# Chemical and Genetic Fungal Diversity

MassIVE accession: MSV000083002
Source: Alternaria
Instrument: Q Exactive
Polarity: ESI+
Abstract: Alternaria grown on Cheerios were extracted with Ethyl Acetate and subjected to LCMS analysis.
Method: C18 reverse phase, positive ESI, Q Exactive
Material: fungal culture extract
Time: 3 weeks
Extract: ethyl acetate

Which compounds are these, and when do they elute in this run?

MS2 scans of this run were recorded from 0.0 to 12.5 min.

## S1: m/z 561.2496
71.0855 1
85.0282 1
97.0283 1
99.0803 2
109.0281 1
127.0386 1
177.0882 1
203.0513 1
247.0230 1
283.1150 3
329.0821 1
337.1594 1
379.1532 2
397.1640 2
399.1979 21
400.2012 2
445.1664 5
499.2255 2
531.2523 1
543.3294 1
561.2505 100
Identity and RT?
Likely formula C24H42O13 ([M+Na]+, ion C24H42NaO13+). Class: Saccharolipids. RT 283 s.
Candidates for C24H42O13 [M+Na]+, with the chance of each: CCC(C)CC(=O)OC1C(CO)OC(OC2(CO)OC(CO)C(O)C2O)C(OC(=O)CC(C)CC)C1O: 0.09 | CCCCCC(=O)OC(C(=O)CCCCC)C1(OC2OC(CO)C(O)C(O)C2O)OC(CO)C(O)C1O: 0.04 | something else: 0.87
Peak formulas, by exact mass: m/z 561.2505 C24H42NaO13+ precursor | m/z 445.1664 C18H30NaO11+ | m/z 399.1979 C18H32NaO8+ | m/z 283.1150 C12H20NaO6+ | m/z 203.0513 C6H12NaO6+ | m/z 127.0386 C6H7O3+ | m/z 109.0281 C6H5O2+ | m/z 99.0803 C6H11O+ | m/z 85.0282 C4H5O2+

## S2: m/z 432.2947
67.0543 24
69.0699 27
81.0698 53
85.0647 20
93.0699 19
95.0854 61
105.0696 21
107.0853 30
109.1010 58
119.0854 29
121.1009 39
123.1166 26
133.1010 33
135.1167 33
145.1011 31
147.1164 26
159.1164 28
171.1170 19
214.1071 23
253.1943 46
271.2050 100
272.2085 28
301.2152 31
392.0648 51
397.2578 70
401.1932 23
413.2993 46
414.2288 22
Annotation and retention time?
Composition C22H42NO7+; not identified further. RT 322 s.
Peak formulas, by exact mass: m/z 397.2578 C22H37O6+ (H2O + NH3 lost) | m/z 301.2152 C20H29O2+ | m/z 271.2050 C19H27O+ | m/z 253.1943 C19H25+ | m/z 214.1071 C10H16NO4+ | m/z 171.1170 C13H15+ | m/z 159.1164 C12H15+ | m/z 147.1164 C11H15+ | m/z 145.1011 C11H13+ | m/z 135.1167 C10H15+ | m/z 133.1010 C10H13+ | m/z 123.1166 C9H15+ | m/z 121.1009 C9H13+ | m/z 119.0854 C9H11+ | m/z 109.1010 C8H13+ | m/z 107.0853 C8H11+ | m/z 105.0696 C8H9+ | m/z 95.0854 C7H11+ | m/z 93.0699 C7H9+ | m/z 85.0647 C5H9O+ | m/z 81.0698 C6H9+ | m/z 69.0699 C5H9+ | m/z 67.0543 C5H7+

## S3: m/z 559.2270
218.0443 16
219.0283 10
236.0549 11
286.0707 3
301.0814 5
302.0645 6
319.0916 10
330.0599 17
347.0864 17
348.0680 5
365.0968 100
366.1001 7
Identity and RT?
Composition C28H35N2O10+; not identified further. RT 351 s.
Peak formulas, by exact mass: m/z 365.0968 C16H17N2O8+ | m/z 347.0864 C16H15N2O7+ | m/z 330.0599 C16H12NO7+ | m/z 319.0916 C15H15N2O6+ | m/z 302.0645 C15H12NO6+ | m/z 301.0814 C15H13N2O5+ | m/z 236.0549 C11H10NO5+ | m/z 219.0283 C11H7O5+ | m/z 218.0443 C11H8NO4+

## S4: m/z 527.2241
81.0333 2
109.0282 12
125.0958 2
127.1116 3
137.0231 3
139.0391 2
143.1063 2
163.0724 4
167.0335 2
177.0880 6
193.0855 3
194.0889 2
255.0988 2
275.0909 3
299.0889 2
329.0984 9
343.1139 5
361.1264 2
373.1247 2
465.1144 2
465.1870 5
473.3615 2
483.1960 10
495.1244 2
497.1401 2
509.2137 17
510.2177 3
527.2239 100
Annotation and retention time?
Likely formula C27H36O9 ([M+Na]+, ion C27H36NaO9+). RT 336 s.
Peak formulas, by exact mass: m/z 527.2239 C27H36NaO9+ precursor | m/z 509.2137 C27H34NaO8+ (H2O lost) | m/z 465.1870 C25H30NaO7+ (C2H6O2 lost) | m/z 373.1247 C18H22NaO7+ | m/z 343.1139 C17H20NaO6+ | m/z 329.0984 C16H18NaO6+ | m/z 299.0889 C15H16NaO5+ | m/z 275.0909 C15H15O5+ | m/z 255.0988 C14H16NaO3+ | m/z 193.0855 C11H13O3+ | m/z 177.0880 C9H14NaO2+ | m/z 167.0335 C8H7O4+ | m/z 163.0724 C8H12NaO2+ | m/z 143.1063 C8H15O2+ | m/z 139.0391 C7H7O3+ | m/z 137.0231 C7H5O3+ | m/z 127.1116 C8H15O+ | m/z 125.0958 C8H13O+ | m/z 109.0282 C6H5O2+ | m/z 81.0333 C5H5O+

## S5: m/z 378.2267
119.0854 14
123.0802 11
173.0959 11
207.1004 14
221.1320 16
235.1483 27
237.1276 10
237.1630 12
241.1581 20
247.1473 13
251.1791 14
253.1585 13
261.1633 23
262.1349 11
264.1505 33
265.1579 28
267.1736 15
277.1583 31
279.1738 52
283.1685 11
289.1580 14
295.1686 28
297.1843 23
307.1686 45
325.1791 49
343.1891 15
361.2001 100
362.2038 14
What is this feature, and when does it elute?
Likely formula C21H28O5 ([M+NH4]+, ion C21H32NO5+). RT 314 s.
Candidates for C21H28O5 [M+NH4]+, with the chance of each: CC12CCC(=O)C=C1C=CC1C2C(O)CC2(C)C1CCC2(O)C(=O)CO: 0.12 | something else: 0.88
Peak formulas, by exact mass: m/z 361.2001 C21H29O5+ (NH3 lost) | m/z 343.1891 C21H27O4+ (H2O + NH3 lost) | m/z 325.1791 C21H25O3+ (2 H2O + NH3 lost) | m/z 307.1686 C21H23O2+ (H9NO3 lost) | m/z 297.1843 C20H25O2+ (CH7NO3 lost) | m/z 295.1686 C20H23O2+ (CH9NO3 lost) | m/z 289.1580 C21H21O+ (H11NO4 lost) | m/z 283.1685 C19H23O2+ (C2H9NO3 lost) | m/z 279.1738 C20H23O+ (CH9NO4 lost) | m/z 277.1583 C20H21O+ | m/z 267.1736 C19H23O+ | m/z 265.1579 C19H21O+ | m/z 264.1505 C19H20O+• | m/z 262.1349 C19H18O+• | m/z 261.1633 C20H21+ | m/z 253.1585 C18H21O+ | m/z 251.1791 C19H23+ | m/z 247.1473 C19H19+ | m/z 241.1581 C17H21O+ | m/z 237.1630 C18H21+ | m/z 235.1483 C18H19+ | m/z 207.1004 C12H15O3+ | m/z 173.0959 C12H13O+ | m/z 123.0802 C8H11O+ | m/z 119.0854 C9H11+

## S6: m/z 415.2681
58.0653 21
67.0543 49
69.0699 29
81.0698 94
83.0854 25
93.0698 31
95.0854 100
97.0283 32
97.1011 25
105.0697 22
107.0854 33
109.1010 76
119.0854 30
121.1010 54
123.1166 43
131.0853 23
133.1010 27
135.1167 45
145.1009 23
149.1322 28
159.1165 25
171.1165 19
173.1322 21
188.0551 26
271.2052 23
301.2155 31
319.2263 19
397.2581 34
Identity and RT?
Likely formula C22H38O7 ([M+H]+, ion C22H39O7+). RT 320 s.
Peak formulas, by exact mass: m/z 397.2581 C22H37O6+ (H2O lost) | m/z 319.2263 C20H31O3+ (C2H8O4 lost) | m/z 301.2155 C20H29O2+ | m/z 271.2052 C19H27O+ | m/z 173.1322 C13H17+ | m/z 171.1165 C13H15+ | m/z 159.1165 C12H15+ | m/z 149.1322 C11H17+ | m/z 145.1009 C11H13+ | m/z 135.1167 C10H15+ | m/z 133.1010 C10H13+ | m/z 131.0853 C10H11+ | m/z 123.1166 C9H15+ | m/z 121.1010 C9H13+ | m/z 119.0854 C9H11+ | m/z 109.1010 C8H13+ | m/z 107.0854 C8H11+ | m/z 105.0697 C8H9+ | m/z 97.1011 C7H13+ | m/z 97.0283 C5H5O2+ | m/z 95.0854 C7H11+ | m/z 93.0698 C7H9+ | m/z 83.0854 C6H11+ | m/z 81.0698 C6H9+ | m/z 69.0699 C5H9+ | m/z 67.0543 C5H7+

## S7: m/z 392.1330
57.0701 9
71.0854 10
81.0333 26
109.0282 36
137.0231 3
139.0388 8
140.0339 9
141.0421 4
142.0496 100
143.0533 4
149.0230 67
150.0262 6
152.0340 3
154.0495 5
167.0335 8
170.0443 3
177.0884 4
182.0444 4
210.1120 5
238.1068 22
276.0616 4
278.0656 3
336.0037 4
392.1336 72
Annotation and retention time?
Best ion formula, uncertain: C19H22NO8+. RT 296 s.
Peak formulas, by exact mass: m/z 392.1336 C19H22NO8+ precursor | m/z 238.1068 C12H16NO4+ | m/z 210.1120 C11H16NO3+ | m/z 167.0335 C8H7O4+ | m/z 154.0495 C7H8NO3+ | m/z 149.0230 C8H5O3+ | m/z 142.0496 C6H8NO3+ | m/z 140.0339 C6H6NO3+ | m/z 139.0388 C7H7O3+ | m/z 109.0282 C6H5O2+ | m/z 81.0333 C5H5O+ | m/z 71.0854 C5H11+ | m/z 57.0701 C4H9+

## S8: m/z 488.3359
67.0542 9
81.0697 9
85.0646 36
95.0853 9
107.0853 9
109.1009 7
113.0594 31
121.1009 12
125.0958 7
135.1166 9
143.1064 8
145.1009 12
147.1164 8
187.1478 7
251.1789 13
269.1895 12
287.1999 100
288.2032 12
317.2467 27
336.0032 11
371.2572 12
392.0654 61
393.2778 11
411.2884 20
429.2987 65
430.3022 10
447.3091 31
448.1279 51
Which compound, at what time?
Composition C29H46NO5+; not identified further. This ion alone may not settle the call. RT 309 s.
Peak formulas, by exact mass: m/z 447.3091 C27H43O5+ (C2H3N lost) | m/z 429.2987 C27H41O4+ (C2H5NO lost) | m/z 411.2884 C27H39O3+ (C2H7NO2 lost) | m/z 393.2778 C27H37O2+ (C2H9NO3 lost) | m/z 371.2572 C24H35O3+ | m/z 317.2467 C21H33O2+ | m/z 287.1999 C19H27O2+ | m/z 269.1895 C19H25O+ | m/z 251.1789 C19H23+ | m/z 187.1478 C14H19+ | m/z 147.1164 C11H15+ | m/z 145.1009 C11H13+ | m/z 143.1064 C8H15O2+ | m/z 135.1166 C10H15+ | m/z 125.0958 C8H13O+ | m/z 121.1009 C9H13+ | m/z 113.0594 C6H9O2+ | m/z 109.1009 C8H13+ | m/z 107.0853 C8H11+ | m/z 95.0853 C7H11+ | m/z 85.0646 C5H9O+ | m/z 81.0697 C6H9+ | m/z 67.0542 C5H7+

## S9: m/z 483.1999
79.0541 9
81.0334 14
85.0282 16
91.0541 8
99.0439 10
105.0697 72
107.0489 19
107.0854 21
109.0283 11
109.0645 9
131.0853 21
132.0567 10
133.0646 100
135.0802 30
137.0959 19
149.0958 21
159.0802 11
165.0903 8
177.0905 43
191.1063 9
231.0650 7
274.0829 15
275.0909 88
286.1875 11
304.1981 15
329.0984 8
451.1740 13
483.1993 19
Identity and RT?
Composition C27H31O8+; not identified further. RT 283 s.
Peak formulas, by exact mass: m/z 483.1993 C27H31O8+ precursor | m/z 451.1740 C26H27O7+ (CH4O lost) | m/z 275.0909 C15H15O5+ | m/z 274.0829 C15H14O5+• | m/z 231.0650 C13H11O4+ | m/z 191.1063 C12H15O2+ | m/z 177.0905 C11H13O2+ | m/z 165.0903 C10H13O2+ | m/z 159.0802 C11H11O+ | m/z 149.0958 C10H13O+ | m/z 137.0959 C9H13O+ | m/z 135.0802 C9H11O+ | m/z 133.0646 C9H9O+ | m/z 131.0853 C10H11+ | m/z 109.0645 C7H9O+ | m/z 109.0283 C6H5O2+ | m/z 107.0854 C8H11+ | m/z 107.0489 C7H7O+ | m/z 105.0697 C8H9+ | m/z 99.0439 C5H7O2+ | m/z 91.0541 C7H7+ | m/z 85.0282 C4H5O2+ | m/z 81.0334 C5H5O+ | m/z 79.0541 C6H7+

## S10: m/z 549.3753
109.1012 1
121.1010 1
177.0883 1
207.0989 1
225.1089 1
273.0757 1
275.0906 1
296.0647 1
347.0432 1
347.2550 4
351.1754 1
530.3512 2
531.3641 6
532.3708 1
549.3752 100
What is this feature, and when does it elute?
Likely formula C30H54O7 ([M+Na]+, ion C30H54NaO7+). RT 326 s.
Peak formulas, by exact mass: m/z 549.3752 C30H54NaO7+ precursor | m/z 532.3708 C30H53NaO6+• | m/z 531.3641 C30H52NaO6+ (H2O lost) | m/z 347.2550 C20H36NaO3+ | m/z 225.1089 C10H18NaO4+ | m/z 207.0989 C10H16NaO3+ | m/z 177.0883 C9H14NaO2+ | m/z 121.1010 C9H13+ | m/z 109.1012 C8H13+

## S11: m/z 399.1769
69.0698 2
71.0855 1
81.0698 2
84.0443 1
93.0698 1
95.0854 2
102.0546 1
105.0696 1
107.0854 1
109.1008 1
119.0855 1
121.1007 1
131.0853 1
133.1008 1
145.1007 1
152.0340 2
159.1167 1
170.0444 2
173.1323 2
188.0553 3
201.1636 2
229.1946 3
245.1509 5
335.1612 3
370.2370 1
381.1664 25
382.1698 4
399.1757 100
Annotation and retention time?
Likely formula C21H28O6 ([M+Na]+, ion C21H28NaO6+). RT 297 s.
Peak formulas, by exact mass: m/z 399.1757 C21H28NaO6+ precursor | m/z 381.1664 C21H26NaO5+ (H2O lost) | m/z 335.1612 C20H24NaO3+ (CH2O2 + H2O lost) | m/z 245.1509 C14H22NaO2+ | m/z 229.1946 C17H25+ | m/z 201.1636 C15H21+ | m/z 173.1323 C13H17+ | m/z 159.1167 C12H15+ | m/z 145.1007 C11H13+ | m/z 133.1008 C10H13+ | m/z 131.0853 C10H11+ | m/z 121.1007 C9H13+ | m/z 119.0855 C9H11+ | m/z 109.1008 C8H13+ | m/z 107.0854 C8H11+ | m/z 105.0696 C8H9+ | m/z 95.0854 C7H11+ | m/z 93.0698 C7H9+ | m/z 81.0698 C6H9+ | m/z 71.0855 C5H11+ | m/z 69.0698 C5H9+

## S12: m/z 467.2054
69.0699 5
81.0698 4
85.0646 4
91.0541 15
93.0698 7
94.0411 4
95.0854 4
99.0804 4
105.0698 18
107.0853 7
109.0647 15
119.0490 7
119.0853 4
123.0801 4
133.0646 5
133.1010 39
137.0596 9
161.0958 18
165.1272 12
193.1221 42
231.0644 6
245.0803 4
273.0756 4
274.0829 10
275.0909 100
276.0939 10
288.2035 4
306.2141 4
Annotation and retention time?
Best ion formula, uncertain: C27H31O7+. RT 292 s.
Peak formulas, by exact mass: m/z 275.0909 C15H15O5+ | m/z 273.0756 C15H13O5+ | m/z 245.0803 C14H13O4+ | m/z 231.0644 C13H11O4+ | m/z 193.1221 C12H17O2+ | m/z 165.1272 C11H17O+ | m/z 161.0958 C11H13O+ | m/z 137.0596 C8H9O2+ | m/z 133.1010 C10H13+ | m/z 133.0646 C9H9O+ | m/z 119.0853 C9H11+ | m/z 119.0490 C8H7O+ | m/z 109.0647 C7H9O+ | m/z 107.0853 C8H11+ | m/z 105.0698 C8H9+ | m/z 99.0804 C6H11O+ | m/z 93.0698 C7H9+ | m/z 91.0541 C7H7+ | m/z 85.0646 C5H9O+ | m/z 81.0698 C6H9+ | m/z 69.0699 C5H9+

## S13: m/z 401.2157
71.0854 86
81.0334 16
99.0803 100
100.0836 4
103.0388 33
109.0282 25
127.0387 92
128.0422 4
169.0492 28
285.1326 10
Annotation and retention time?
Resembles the [M+H-H2O]+ spectrum of Acyl-sugar G3:18:0(6,7,5) (CCC(C)CCC(=O)OC1C(CO)OC(OC(=O)CC(C)C)C(O)C1OC(=O)CCC(C)C, m/z 457.2796); the precursor differs by -C4H8. Ion formula C20H33O8+. The formula is firmer than the structure. RT 308 s.
Peak formulas, by exact mass: m/z 285.1326 C14H21O6+ | m/z 169.0492 C8H9O4+ | m/z 127.0387 C6H7O3+ | m/z 109.0282 C6H5O2+ | m/z 99.0803 C6H11O+

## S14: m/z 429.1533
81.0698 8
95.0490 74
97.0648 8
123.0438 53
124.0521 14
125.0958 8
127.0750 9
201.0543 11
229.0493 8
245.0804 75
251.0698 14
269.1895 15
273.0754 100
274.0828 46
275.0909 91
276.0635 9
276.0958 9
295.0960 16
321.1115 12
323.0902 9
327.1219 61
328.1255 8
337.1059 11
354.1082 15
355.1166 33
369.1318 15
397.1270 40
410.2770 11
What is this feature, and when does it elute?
Composition C23H25O8+; not identified further. RT 276 s.
Peak formulas, by exact mass: m/z 397.1270 C22H21O7+ (CH4O lost) | m/z 369.1318 C21H21O6+ (C2H4O2 lost) | m/z 355.1166 C20H19O6+ (C3H6O2 lost) | m/z 354.1082 C20H18O6+• | m/z 337.1059 C20H17O5+ (C3H8O3 lost) | m/z 327.1219 C19H19O5+ | m/z 323.0902 C19H15O5+ | m/z 321.1115 C20H17O4+ | m/z 295.0960 C18H15O4+ | m/z 275.0909 C15H15O5+ | m/z 274.0828 C15H14O5+• | m/z 273.0754 C15H13O5+ | m/z 251.0698 C16H11O3+ | m/z 245.0804 C14H13O4+ | m/z 229.0493 C13H9O4+ | m/z 201.0543 C12H9O3+ | m/z 127.0750 C7H11O2+ | m/z 125.0958 C8H13O+ | m/z 124.0521 C7H8O2+• | m/z 123.0438 C7H7O2+ | m/z 97.0648 C6H9O+ | m/z 95.0490 C6H7O+ | m/z 81.0698 C6H9+

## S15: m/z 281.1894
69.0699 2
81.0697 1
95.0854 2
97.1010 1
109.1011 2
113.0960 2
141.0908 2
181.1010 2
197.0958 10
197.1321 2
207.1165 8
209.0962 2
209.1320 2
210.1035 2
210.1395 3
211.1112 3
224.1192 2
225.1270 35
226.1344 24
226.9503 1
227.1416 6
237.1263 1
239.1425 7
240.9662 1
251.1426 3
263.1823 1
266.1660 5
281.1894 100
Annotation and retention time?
Composition C20H25O+; not identified further. RT 320 s.
Peak formulas, by exact mass: m/z 281.1894 C20H25O+ precursor | m/z 266.1660 C19H22O+• | m/z 251.1426 C18H19O+ (C2H6 lost) | m/z 239.1425 C17H19O+ (C3H6 lost) | m/z 226.1344 C16H18O+• | m/z 225.1270 C16H17O+ (C4H8 lost) | m/z 211.1112 C15H15O+ (C5H10 lost) | m/z 209.1320 C16H17+ (C4H8O lost) | m/z 209.0962 C15H13O+ (C5H12 lost) | m/z 207.1165 C16H15+ (C4H10O lost) | m/z 197.1321 C15H17+ (C5H8O lost) | m/z 197.0958 C14H13O+ (C6H12 lost) | m/z 181.1010 C14H13+ | m/z 113.0960 C7H13O+ | m/z 109.1011 C8H13+ | m/z 95.0854 C7H11+ | m/z 81.0697 C6H9+ | m/z 69.0699 C5H9+

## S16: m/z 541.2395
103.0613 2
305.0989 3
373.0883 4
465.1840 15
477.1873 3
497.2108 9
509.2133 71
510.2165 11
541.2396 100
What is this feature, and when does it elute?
Likely formula C28H38O9 ([M+Na]+, ion C28H38NaO9+). RT 356 s.
Candidates for C28H38O9 [M+Na]+, with the chance of each: COC(=O)CC1=C(C)C2CC3(C)C(=O)OC4OC(C)C(=O)C(C(=O)OC)(C43)C2(C)CC=C1C(C)(C)OC: 0.18 | something else: 0.82
Peak formulas, by exact mass: m/z 541.2396 C28H38NaO9+ precursor | m/z 509.2133 C27H34NaO8+ (CH4O lost) | m/z 373.0883 C17H18NaO8+
